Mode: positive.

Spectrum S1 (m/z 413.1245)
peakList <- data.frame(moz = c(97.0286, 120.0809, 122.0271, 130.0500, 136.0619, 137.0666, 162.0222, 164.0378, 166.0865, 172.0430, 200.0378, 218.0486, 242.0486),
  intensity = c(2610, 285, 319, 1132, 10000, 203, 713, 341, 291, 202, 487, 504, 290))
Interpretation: Ion C15H21N6O6S+, likely [M+H]+ of C15H20N6O6S; structure open. Class: 5'-deoxyribonucleosides. (p = 0.99). Retention time: 35 s.
Peaks:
97.0286 C5H5O2+
130.0500 C5H8NO3+
136.0619 C5H6N5+
162.0222 C5H8NO3S+
200.0378 C8H10NO3S+
Structure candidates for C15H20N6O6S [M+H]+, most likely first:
CC(=O)NC(CSCC1OC(n2cnc3c(N)ncnc32)C(O)C1O)C(=O)O (in silico) 22%
not listed 78%

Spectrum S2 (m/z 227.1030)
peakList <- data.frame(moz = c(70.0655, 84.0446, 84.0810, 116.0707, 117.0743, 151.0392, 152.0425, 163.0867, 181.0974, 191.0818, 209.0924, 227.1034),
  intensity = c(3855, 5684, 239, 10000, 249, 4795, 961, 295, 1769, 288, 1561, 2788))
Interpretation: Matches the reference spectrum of PyroGlu-Pro. Formula C10H14N2O4, ion [M+H]+, structure O=C1CCC(C(=O)N2CCCC2C(=O)O)N1. Compound class: Organic acids and derivatives > Carboxylic acids and derivatives. Retention time: 35 s.
Peaks:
70.0655 C4H8N+ pyrrolinium (proline/pyrrolidine immonium)
84.0446 C4H6NO+ (piece *C1CCC(=O)N1)
84.0810 C5H10N+
116.0707 C5H10NO2+
181.0974 C9H13N2O2+ (loss of CH2O2)
209.0924 C10H13N2O3+ (loss of H2O)
227.1034 C10H15N2O4+ (precursor)

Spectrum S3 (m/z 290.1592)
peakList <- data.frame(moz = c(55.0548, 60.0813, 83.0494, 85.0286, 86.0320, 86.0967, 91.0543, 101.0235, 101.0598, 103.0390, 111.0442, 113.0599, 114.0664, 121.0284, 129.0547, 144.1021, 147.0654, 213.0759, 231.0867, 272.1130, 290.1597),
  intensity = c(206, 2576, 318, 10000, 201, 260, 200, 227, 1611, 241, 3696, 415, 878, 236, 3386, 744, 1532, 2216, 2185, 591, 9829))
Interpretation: C13H23NO6, seen as [M+H]+: CAR 6:1;O2. The places of the oxygens and of any double bond are not determined. Retention time: 35 s.
Peaks:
55.0548 C4H7+
60.0813 C3H10N+
83.0494 C5H7O+
85.0286 C4H5O2+
101.0598 C5H9O2+
103.0390 C4H7O3+
111.0442 C6H7O2+
129.0547 C6H9O3+
144.1021 C7H14NO2+
213.0759 C10H13O5+ (loss of C3H11NO)
231.0867 C10H15O6+ (loss of C3H9N)
290.1597 C13H24NO6+ (precursor)

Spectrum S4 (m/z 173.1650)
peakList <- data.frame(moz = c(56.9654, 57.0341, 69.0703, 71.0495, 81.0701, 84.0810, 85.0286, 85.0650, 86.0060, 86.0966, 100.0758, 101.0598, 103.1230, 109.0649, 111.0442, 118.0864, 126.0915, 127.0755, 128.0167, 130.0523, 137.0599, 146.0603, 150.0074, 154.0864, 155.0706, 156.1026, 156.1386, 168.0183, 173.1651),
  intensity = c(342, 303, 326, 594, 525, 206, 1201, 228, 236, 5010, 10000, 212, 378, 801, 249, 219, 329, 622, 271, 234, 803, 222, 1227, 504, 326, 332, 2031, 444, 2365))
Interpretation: Ion C9H21N2O+, likely [M+H]+ of C9H20N2O; structure open. Class: Carboximidic acids and derivatives. (p = 0.95). Retention time: 37 s.
Peaks:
71.0495 C4H7O+
81.0701 C6H9+ (loss of C3H12N2O)
86.0966 C5H12N+ (loss of C4H9NO)
100.0758 C5H10NO+ (loss of C4H11N)
156.1386 C9H18NO+ (loss of NH3)
173.1651 C9H21N2O+ (precursor)

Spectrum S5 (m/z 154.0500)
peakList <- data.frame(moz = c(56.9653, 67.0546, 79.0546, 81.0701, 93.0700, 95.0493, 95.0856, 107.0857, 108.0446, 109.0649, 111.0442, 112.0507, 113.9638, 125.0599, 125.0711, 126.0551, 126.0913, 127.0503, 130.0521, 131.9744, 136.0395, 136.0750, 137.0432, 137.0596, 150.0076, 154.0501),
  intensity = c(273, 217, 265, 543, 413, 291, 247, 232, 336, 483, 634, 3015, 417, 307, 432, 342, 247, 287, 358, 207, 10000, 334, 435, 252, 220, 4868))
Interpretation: Ion C7H8NO3+, likely [M+H]+ of C7H7NO3; structure open. (p = 0.95). Retention time: 38 s.
Peaks:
111.0442 C6H7O2+ (loss of HNCO)
136.0395 C7H6NO2+ (loss of H2O)
154.0501 C7H8NO3+ (precursor)

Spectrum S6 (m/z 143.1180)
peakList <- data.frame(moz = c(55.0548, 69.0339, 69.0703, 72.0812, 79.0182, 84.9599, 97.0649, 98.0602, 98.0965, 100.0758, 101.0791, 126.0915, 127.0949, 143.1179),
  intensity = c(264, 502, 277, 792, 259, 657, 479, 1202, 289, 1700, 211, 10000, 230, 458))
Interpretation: Composition C7H15N2O+; not identified further. (p = 1.00). Retention time: 40 s.
Peaks:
69.0339 C4H5O+ (loss of C3H10N2)
72.0812 C4H10N+ (loss of C3H5NO)
97.0649 C6H9O+ (loss of CH6N2)
98.0602 C5H8NO+ (loss of C2H7N)
100.0758 C5H10NO+ (loss of C2H5N)
126.0915 C7H12NO+ (loss of NH3)
143.1179 C7H15N2O+ (precursor)

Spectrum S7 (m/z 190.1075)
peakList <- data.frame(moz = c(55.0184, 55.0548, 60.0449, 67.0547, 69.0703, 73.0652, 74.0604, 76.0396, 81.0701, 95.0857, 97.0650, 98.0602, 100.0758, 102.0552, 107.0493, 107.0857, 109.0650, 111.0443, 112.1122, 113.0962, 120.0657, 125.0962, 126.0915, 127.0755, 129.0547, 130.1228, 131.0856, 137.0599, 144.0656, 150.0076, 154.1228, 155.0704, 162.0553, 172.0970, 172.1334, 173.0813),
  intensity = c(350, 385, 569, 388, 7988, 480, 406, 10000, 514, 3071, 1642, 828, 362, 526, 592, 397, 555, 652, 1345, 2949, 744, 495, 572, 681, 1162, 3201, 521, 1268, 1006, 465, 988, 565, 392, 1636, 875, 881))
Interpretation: Composition C8H16NO4+; not identified further. Class: Carboxylic acids and derivatives. (p = 1.00). Retention time: 41 s.
Peaks:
60.0449 C2H6NO+
69.0703 C5H9+
73.0652 C4H9O+
74.0604 C3H8NO+
76.0396 C2H6NO2+
81.0701 C6H9+
95.0857 C7H11+ (loss of CH5NO4)
97.0650 C6H9O+ (loss of C2H7NO3)
98.0602 C5H8NO+ (loss of C3H8O3)
102.0552 C4H8NO2+ (loss of C4H8O2)
107.0493 C7H7O+ (loss of CH9NO3)
109.0650 C7H9O+ (loss of CH7NO3)
111.0443 C6H7O2+ (loss of C2H9NO2)
112.1122 C7H14N+ (loss of CH2O4)
113.0962 C7H13O+ (loss of CH3NO3)
120.0657 C4H10NO3+ (loss of C4H6O)
126.0915 C7H12NO+ (loss of CH2O2 + H2O)
127.0755 C7H11O2+ (loss of CH5NO2)
129.0547 C6H9O3+ (loss of C2H7NO)
137.0599 C8H9O2+ (loss of 2 H2O + NH3)
144.0656 C6H10NO3+ (loss of C2H6O)
155.0704 C8H11O3+ (loss of H2O + NH3)
172.0970 C8H14NO3+ (loss of H2O)
173.0813 C8H13O4+ (loss of NH3)

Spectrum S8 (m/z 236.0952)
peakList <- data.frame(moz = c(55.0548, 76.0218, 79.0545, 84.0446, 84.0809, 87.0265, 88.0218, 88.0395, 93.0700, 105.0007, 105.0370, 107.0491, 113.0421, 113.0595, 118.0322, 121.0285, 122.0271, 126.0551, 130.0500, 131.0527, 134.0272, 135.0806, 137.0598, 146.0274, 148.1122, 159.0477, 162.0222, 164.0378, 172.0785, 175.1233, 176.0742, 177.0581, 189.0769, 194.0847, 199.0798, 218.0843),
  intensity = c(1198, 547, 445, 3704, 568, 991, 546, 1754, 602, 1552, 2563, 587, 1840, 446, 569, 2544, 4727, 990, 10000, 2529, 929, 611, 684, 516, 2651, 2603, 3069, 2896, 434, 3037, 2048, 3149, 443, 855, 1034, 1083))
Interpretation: Ion C9H18NO4S+, likely [M+H]+ of C9H17NO4S; structure open. Class: Carboxylic acids and derivatives. (p = 0.94). Retention time: 41 s.
Peaks:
55.0548 C4H7+
76.0218 C2H6NS+
79.0545 C6H7+
84.0446 C4H6NO+
84.0809 C5H10N+
87.0265 C4H7S+
88.0218 C3H6NS+
88.0395 C3H6NO2+
93.0700 C7H9+
105.0007 C3H5O2S+
105.0370 C4H9OS+
107.0491 C7H7O+
113.0421 C6H9S+
113.0595 C6H9O2+
118.0322 C4H8NOS+
121.0285 C7H5O2+
122.0271 C3H8NO2S+
126.0551 C6H8NO2+
130.0500 C5H8NO3+
134.0272 C4H8NO2S+
135.0806 C9H11O+
137.0598 C8H9O2+ (loss of CH9NO2S)
146.0274 C5H8NO2S+ (loss of C4H10O2)
159.0477 C7H11O2S+ (loss of C2H7NO2)
162.0222 C5H8NO3S+ (loss of C4H10O)
164.0378 C5H10NO3S+ (loss of C4H8O)
172.0785 C8H14NOS+ (loss of CH2O2 + H2O)
176.0742 C7H14NO2S+ (loss of C2H4O2)
177.0581 C7H13O3S+ (loss of C2H5NO)
194.0847 C7H16NO3S+ (loss of C2H2O)
218.0843 C9H16NO3S+ (loss of H2O)
Structure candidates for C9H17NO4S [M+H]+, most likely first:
2-acetamido-3-(4-hydroxybutan-2-ylsulfanyl)propanoic acid, CC(=O)NC(CSC(C)CCO)C(=O)O 12%
CC(=O)NC(CSCC(C)CO)C(=O)O 5%
not listed 83%

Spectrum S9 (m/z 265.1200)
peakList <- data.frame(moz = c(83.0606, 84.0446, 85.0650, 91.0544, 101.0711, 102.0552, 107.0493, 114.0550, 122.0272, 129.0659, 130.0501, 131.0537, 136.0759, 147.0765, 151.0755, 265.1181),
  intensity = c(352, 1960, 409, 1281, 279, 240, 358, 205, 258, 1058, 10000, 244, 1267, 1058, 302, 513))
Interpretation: [M+H]+ of Phenylacetylglutamine (C13H16N2O4); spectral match. NC(=O)CCC(NC(=O)Cc1ccccc1)C(=O)O. Retention time: 41 s.
Peaks:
83.0606 C4H7N2+
84.0446 C4H6NO+
91.0544 C7H7+ benzyl/tropylium
101.0711 C4H9N2O+
102.0552 C4H8NO2+
129.0659 C5H9N2O2+
130.0501 C5H8NO3+ (piece *C(CCC(N)=O)C(=O)O)
136.0759 C8H10NO+ (piece *NC(=O)Cc1ccccc1)
147.0765 C5H11N2O3+ (piece *NC(CCC(N)=O)C(=O)O)
265.1181 C13H17N2O4+ (precursor)

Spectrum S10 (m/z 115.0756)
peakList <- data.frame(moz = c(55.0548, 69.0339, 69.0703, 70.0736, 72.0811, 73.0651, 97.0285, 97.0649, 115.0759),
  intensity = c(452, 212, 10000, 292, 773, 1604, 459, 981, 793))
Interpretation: Composition C6H11O2+; not identified further. Class: Lactones. (p = 1.00). Retention time: 42 s.
Peaks:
55.0548 C4H7+ (loss of C2H4O2)
69.0703 C5H9+ (loss of CH2O2)
73.0651 C4H9O+ (loss of C2H2O)
97.0649 C6H9O+ (loss of H2O)
115.0759 C6H11O2+ (precursor)

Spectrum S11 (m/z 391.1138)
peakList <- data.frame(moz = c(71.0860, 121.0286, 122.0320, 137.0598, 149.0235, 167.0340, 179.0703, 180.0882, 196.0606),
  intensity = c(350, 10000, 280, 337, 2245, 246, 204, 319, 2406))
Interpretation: Composition C18H19N2O8+; not identified further. (p = 0.98). Retention time: 42 s.
Peaks:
121.0286 C7H5O2+
149.0235 C8H5O3+
196.0606 C9H10NO4+
Structure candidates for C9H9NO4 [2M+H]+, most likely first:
m-Hydroxyhippuric acid, O=C(O)CNC(=O)c1cccc(O)c1 30%
Salicyluric acid, O=C(O)CNC(=O)c1ccccc1O 18%
4-Hydroxyhippuric acid, O=C(O)CNC(=O)c1ccc(O)cc1 18%
not listed 34%

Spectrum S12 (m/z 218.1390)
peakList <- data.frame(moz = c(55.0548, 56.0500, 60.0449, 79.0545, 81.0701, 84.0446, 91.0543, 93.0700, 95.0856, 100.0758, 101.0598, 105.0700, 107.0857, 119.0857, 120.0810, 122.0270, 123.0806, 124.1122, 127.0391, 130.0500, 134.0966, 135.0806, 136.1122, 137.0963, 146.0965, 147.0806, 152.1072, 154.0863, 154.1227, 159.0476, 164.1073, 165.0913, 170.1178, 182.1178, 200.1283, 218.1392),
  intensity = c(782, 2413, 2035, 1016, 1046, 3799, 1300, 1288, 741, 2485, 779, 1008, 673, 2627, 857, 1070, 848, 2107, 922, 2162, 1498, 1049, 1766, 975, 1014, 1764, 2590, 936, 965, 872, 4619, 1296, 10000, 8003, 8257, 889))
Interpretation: Composition C10H20NO4+; not identified further. (p = 1.00). Retention time: 43 s.
Peaks:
55.0548 C4H7+
56.0500 C3H6N+
60.0449 C2H6NO+
79.0545 C6H7+
81.0701 C6H9+
84.0446 C4H6NO+
91.0543 C7H7+
93.0700 C7H9+
95.0856 C7H11+
100.0758 C5H10NO+
101.0598 C5H9O2+
105.0700 C8H9+
107.0857 C8H11+
119.0857 C9H11+ (loss of CH9NO4)
120.0810 C8H10N+ (loss of C2H10O4)
123.0806 C8H11O+ (loss of C2H9NO3)
124.1122 C8H14N+ (loss of C2H6O4)
130.0500 C5H8NO3+ (loss of C5H12O)
134.0966 C9H12N+ (loss of CH8O4)
135.0806 C9H11O+ (loss of CH9NO3)
136.1122 C9H14N+ (loss of CH6O4)
137.0963 C9H13O+ (loss of CH7NO3)
146.0965 C10H12N+ (loss of H8O4)
147.0806 C10H11O+ (loss of H9NO3)
152.1072 C9H14NO+ (loss of CH6O3)
154.0863 C8H12NO2+ (loss of C2H8O2)
154.1227 C9H16NO+ (loss of CH2O2 + H2O)
164.1073 C10H14NO+ (loss of 3 H2O)
165.0913 C10H13O2+ (loss of 2 H2O + NH3)
170.1178 C9H16NO2+ (loss of CH4O2)
182.1178 C10H16NO2+ (loss of 2 H2O)
200.1283 C10H18NO3+ (loss of H2O)
218.1392 C10H20NO4+ (precursor)

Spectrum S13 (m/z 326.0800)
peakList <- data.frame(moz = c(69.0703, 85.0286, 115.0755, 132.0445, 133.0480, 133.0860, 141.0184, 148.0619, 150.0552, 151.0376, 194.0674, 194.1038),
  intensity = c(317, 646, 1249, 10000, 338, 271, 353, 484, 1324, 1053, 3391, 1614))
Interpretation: Unassigned. Retention time: 43 s.

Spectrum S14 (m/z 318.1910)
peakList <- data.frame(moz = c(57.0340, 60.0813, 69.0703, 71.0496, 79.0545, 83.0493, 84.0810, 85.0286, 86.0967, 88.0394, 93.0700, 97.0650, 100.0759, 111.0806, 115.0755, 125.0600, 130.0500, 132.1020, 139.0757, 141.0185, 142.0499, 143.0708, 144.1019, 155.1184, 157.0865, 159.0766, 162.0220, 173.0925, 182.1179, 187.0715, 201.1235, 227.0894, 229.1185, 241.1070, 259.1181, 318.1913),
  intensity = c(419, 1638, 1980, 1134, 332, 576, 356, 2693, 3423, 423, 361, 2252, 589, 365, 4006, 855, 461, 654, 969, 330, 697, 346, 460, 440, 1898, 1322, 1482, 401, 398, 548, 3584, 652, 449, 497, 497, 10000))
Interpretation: Level 3: CAR 8:1;O2 | C15H27NO6 | [M+H]+. Retention time: 43 s.
Peaks:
57.0340 C3H5O+
60.0813 C3H10N+
69.0703 C5H9+
71.0496 C4H7O+
79.0545 C6H7+
83.0493 C5H7O+
84.0810 C5H10N+
85.0286 C4H5O2+
86.0967 C5H12N+
88.0394 C3H6NO2+
93.0700 C7H9+
97.0650 C6H9O+
100.0759 C5H10NO+
111.0806 C7H11O+
115.0755 C6H11O2+
125.0600 C7H9O2+
130.0500 C5H8NO3+
132.1020 C6H14NO2+
139.0757 C8H11O2+
141.0185 C6H5O4+
142.0499 C6H8NO3+
143.0708 C7H11O3+
144.1019 C7H14NO2+
157.0865 C8H13O3+
182.1179 C10H16NO2+
241.1070 C12H17O5+ (loss of C3H11NO)
259.1181 C12H19O6+ (loss of C3H9N)
318.1913 C15H28NO6+ (precursor)

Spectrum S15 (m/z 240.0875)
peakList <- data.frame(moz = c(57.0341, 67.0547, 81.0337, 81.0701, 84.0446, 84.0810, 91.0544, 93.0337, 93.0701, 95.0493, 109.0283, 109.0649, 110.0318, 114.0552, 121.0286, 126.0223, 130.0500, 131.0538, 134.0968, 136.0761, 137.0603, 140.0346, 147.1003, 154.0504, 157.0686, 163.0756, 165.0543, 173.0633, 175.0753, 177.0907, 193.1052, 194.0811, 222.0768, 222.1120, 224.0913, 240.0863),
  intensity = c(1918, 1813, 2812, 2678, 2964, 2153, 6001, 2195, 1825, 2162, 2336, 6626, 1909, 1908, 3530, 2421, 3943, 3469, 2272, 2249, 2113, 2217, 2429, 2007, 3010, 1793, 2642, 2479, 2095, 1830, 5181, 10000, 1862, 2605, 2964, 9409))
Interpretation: Composition C11H14NO5+; not identified further. (p = 0.92). Retention time: 44 s.
Peaks:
57.0341 C3H5O+
67.0547 C5H7+
81.0337 C5H5O+
81.0701 C6H9+
84.0446 C4H6NO+
84.0810 C5H10N+
91.0544 C7H7+
93.0337 C6H5O+
93.0701 C7H9+
95.0493 C6H7O+
109.0283 C6H5O2+
109.0649 C7H9O+
114.0552 C5H8NO2+
121.0286 C7H5O2+
130.0500 C5H8NO3+
134.0968 C9H12N+
136.0761 C8H10NO+
137.0603 C8H9O2+
140.0346 C6H6NO3+
154.0504 C7H8NO3+ (loss of C4H6O2)
163.0756 C10H11O2+ (loss of CH3NO3)
165.0543 C9H9O3+ (loss of C2H5NO2)
194.0811 C10H12NO3+ (loss of CH2O2)
222.0768 C11H12NO4+ (loss of H2O)
240.0863 C11H14NO5+ (precursor)
Structure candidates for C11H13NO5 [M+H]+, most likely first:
O=C(CO)NC(Cc1ccc(O)cc1)C(=O)O 5%
3-(4-hydroxyphenyl)-2-(methoxycarbonylamino)propanoic acid, COC(=O)NC(Cc1ccc(O)cc1)C(=O)O 5%
not listed 90%

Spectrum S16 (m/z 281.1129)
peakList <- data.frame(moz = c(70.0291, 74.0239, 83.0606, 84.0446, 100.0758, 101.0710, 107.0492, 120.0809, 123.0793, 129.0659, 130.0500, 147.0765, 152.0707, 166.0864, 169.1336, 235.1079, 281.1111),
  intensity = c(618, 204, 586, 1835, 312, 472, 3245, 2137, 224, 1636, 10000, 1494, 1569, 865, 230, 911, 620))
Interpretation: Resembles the [M+H]+ spectrum of FA 9:4 amide of glutamine (m/z 279.1339); the precursor differs by +O -CH2. Ion C13H17N2O5+, neutral C13H16N2O5. The link is tentative. Retention time: 44 s.
Peaks:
83.0606 C4H7N2+
84.0446 C4H6NO+
101.0710 C4H9N2O+
107.0492 C7H7O+
120.0809 C8H10N+
129.0659 C5H9N2O2+
130.0500 C5H8NO3+
147.0765 C5H11N2O3+
152.0707 C8H10NO2+
235.1079 C12H15N2O3+ (loss of CH2O2)
281.1111 C13H17N2O5+ (precursor)

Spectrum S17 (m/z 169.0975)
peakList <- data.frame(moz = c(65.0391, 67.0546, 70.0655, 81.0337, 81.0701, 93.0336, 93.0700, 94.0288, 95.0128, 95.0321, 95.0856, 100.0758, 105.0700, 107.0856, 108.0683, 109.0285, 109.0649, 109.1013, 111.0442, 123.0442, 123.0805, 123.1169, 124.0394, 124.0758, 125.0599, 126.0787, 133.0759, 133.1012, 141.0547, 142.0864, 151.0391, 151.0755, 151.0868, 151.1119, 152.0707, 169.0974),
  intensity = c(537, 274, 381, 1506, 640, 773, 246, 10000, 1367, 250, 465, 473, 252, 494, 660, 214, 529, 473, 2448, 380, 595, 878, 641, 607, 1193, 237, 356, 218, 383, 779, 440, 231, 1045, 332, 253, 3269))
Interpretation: Composition C8H13N2O2+; not identified further. (p = 1.00). Retention time: 45 s.
Peaks:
65.0391 C5H5+
81.0337 C5H5O+ (loss of C3H8N2O)
81.0701 C6H9+ (loss of C2H4N2O2)
93.0336 C6H5O+ (loss of C2H8N2O)
94.0288 C5H4NO+ (loss of C3H9NO)
95.0128 C5H3O2+ (loss of C3H10N2)
95.0856 C7H11+ (loss of CH2N2O2)
100.0758 C5H10NO+ (loss of C3H3NO)
109.0649 C7H9O+ (loss of CH4N2O)
111.0442 C6H7O2+ (loss of C2H6N2)
124.0394 C6H6NO2+ (loss of C2H7N)
124.0758 C7H10NO+ (loss of CH3NO)
125.0599 C7H9O2+ (loss of CH4N2)
142.0864 C7H12NO2+ (loss of HCN)
151.0868 C8H11N2O+ (loss of H2O)
169.0974 C8H13N2O2+ (precursor)

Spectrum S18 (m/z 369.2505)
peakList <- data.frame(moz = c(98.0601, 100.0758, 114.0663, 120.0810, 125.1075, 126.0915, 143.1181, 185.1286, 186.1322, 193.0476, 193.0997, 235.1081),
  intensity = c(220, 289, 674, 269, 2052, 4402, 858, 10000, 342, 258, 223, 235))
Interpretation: Composition C18H33N4O4+; not identified further. (p = 0.95). Retention time: 45 s.
Peaks:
114.0663 C4H8N3O+
125.1075 C7H13N2+
126.0915 C7H12NO+
143.1181 C7H15N2O+
185.1286 C9H17N2O2+

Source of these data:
Source: Homo sapiens
Instrument: Q Exactive
Run details: clinical group: healthy; material: urine; extract: methanol; method: C18 positive ESI, Q Exactive
Title: Amerindians UrbanizationGradient
